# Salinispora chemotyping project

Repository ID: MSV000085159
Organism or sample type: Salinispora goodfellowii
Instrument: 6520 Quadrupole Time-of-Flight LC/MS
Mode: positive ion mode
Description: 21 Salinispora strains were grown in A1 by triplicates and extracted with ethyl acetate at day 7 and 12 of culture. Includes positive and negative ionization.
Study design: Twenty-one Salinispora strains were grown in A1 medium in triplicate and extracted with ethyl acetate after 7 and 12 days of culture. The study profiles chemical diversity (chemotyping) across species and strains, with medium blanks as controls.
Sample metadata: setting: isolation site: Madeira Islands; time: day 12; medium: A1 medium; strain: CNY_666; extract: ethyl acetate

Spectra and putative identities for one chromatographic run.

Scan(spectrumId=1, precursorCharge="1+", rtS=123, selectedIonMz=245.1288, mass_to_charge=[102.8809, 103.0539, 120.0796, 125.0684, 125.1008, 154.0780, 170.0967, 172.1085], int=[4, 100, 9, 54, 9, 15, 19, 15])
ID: Likely formula C14H16N2O2 ([M+H]+, ion C14H17N2O2+). Confidence 0.97.
Peak formulas, by exact mass: 103.0539 C8H7+; 120.0796 C8H10N+; 154.0780 C12H10+•; 170.0967 C12H12N+ (loss of C2H5NO2)
Chance of each structure for C14H16N2O2 [M+H]+: 21% cyclo(L-Phe-D-Pro), O=C1NC(Cc2ccccc2)C(=O)N2CCCC12; 79% none of these

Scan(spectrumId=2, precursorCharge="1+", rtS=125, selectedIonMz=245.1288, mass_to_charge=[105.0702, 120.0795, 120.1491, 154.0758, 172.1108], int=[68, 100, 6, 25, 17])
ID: Likely formula C14H16N2O2 ([M+H]+, ion C14H17N2O2+). Confidence 0.95.
Peak formulas, by exact mass: 105.0702 C8H9+; 120.0795 C8H10N+; 172.1108 C12H14N+ (loss of C2H3NO2)
Chance of each structure: 36% cyclo(L-Phe-D-Pro), O=C1NC(Cc2ccccc2)C(=O)N2CCCC12 as [M+H]+; 3% Prolylyphenylalanine, O=C(O)C(Cc1ccccc1)NC(=O)C1CCCN1 as [M+H-H2O]+; 61% none of these

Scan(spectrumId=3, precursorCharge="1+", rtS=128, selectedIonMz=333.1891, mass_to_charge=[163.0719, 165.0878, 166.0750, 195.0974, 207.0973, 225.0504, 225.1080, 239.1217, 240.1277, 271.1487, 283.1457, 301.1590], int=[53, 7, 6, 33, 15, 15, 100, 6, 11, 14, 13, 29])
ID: Likely formula C12H24N6O5 ([M+H]+, ion C12H25N6O5+). Confidence 0.93.
Peak formulas, by exact mass: 195.0974 C6H15N2O5+; 207.0973 C7H15N2O5+
Chance of each structure for C12H24N6O5 [M+H]+: 47% COCN(COC)c1nc(NCO)nc(N(COC)COC)n1; 30% COCNc1nc(N(CO)COC)nc(N(COC)COC)n1; 23% none of these

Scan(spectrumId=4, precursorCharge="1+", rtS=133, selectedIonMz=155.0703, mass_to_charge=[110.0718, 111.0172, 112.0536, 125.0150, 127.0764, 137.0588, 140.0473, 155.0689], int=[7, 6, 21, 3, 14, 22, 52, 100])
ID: Likely formula C8H10O3 ([M+H]+, ion C8H11O3+). Confidence 0.93.
Peak formulas, by exact mass: 137.0588 C8H9O2+ (loss of H2O); 140.0473 C7H8O3+•; 155.0689 precursor
Chance of each structure for C8H10O3 [M+H]+: 14% 2,6-Dihydroxy-4-Methoxytoluene, COc1cc(O)c(C)c(O)c1; 9% 2,3-dihydroxy-6,6-dimethylcyclohexa-2,4-dien-1-one, CC1(C)C=CC(O)=C(O)C1=O; 8% 7-ethyl-6-hydroxy-4H-oxepin-5-one, CCC1=C(O)C(=O)CC=CO1; 3% 3,5-dimethoxyphenol, COc1cc(O)cc(OC)c1; 66% none of these

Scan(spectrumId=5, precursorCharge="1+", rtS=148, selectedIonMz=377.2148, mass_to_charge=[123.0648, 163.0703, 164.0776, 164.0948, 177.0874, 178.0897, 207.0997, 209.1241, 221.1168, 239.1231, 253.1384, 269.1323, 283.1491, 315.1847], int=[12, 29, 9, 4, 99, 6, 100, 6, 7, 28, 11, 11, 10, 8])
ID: [M+H]+ of C14H28N6O6; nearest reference COCN(CO)c1nc(N(COC)COC)nc(N(COC)COC)n1, or a close isomer.
Peak formulas, by exact mass: 163.0703 C5H11N2O4+; 239.1231 C8H19N2O6+; 253.1384 C9H21N2O6+; 283.1491 C11H19N6O3+ (loss of C3H10O3)
